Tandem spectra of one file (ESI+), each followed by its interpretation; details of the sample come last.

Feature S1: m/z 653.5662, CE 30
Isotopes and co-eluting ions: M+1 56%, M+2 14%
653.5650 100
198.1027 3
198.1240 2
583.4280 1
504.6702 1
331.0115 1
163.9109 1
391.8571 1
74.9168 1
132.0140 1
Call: Not annotated. tR 8.0 min.

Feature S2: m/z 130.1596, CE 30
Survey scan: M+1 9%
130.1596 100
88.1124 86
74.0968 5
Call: Ion formula C8H20N+; adduct and structure open. Class: Organonitrogen compounds. tR 8.0 min.

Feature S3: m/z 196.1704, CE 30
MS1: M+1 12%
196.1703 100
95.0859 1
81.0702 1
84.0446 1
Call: Ion formula C12H22NO+; adduct and structure open. tR 8.0 min.

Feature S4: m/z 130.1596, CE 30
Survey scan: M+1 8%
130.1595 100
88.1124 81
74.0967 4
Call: Fragments: 88.1124 C5H14N+, 74.0967 C4H12N+. Ion formula C8H20N+; adduct and structure open. Class: Organonitrogen compounds. tR 8.0 min.

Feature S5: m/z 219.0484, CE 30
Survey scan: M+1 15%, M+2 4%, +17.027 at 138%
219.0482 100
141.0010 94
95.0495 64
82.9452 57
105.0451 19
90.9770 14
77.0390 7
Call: Fragments: 141.0010 C6H5O2S+, 95.0495 C6H7O+, 77.0390 C6H5+. Diphenylsulfone, O=S(=O)(c1ccccc1)c1ccccc1; C12H10O2S, [M+H]+. No standard was run. Class: Benzene and substituted derivatives. tR 8.0 min.
Chance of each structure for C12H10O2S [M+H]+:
- Diphenylsulfone, O=S(=O)(c1ccccc1)c1ccccc1, p=91%
- something else, p=9%

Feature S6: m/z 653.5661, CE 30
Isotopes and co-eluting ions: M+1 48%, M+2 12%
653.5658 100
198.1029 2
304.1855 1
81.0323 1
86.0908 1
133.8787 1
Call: Unknown. tR 8.0 min.

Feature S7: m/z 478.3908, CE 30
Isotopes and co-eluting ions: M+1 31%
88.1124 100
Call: Ion formula C29H52NO4+; adduct and structure open. Class: Steroids and steroid derivatives. tR 8.0 min.

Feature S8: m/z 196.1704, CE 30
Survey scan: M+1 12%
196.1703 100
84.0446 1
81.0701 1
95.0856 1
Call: Main product ions: 95.0856 C7H11+, 84.0446 C4H6NO+, 81.0701 C6H9+. Ion formula C12H22NO+; adduct and structure open. tR 8.1 min.

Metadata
Organism: Homo sapiens
Instrument: Thermo Q Exactive Plus Orbitrap
Study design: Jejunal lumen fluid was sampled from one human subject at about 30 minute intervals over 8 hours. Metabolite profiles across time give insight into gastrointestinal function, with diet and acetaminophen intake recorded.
Run details: time: time point 15; material: jejunum lumen supernatant; method: CSH, positive mode; factor: Time point 15
Project: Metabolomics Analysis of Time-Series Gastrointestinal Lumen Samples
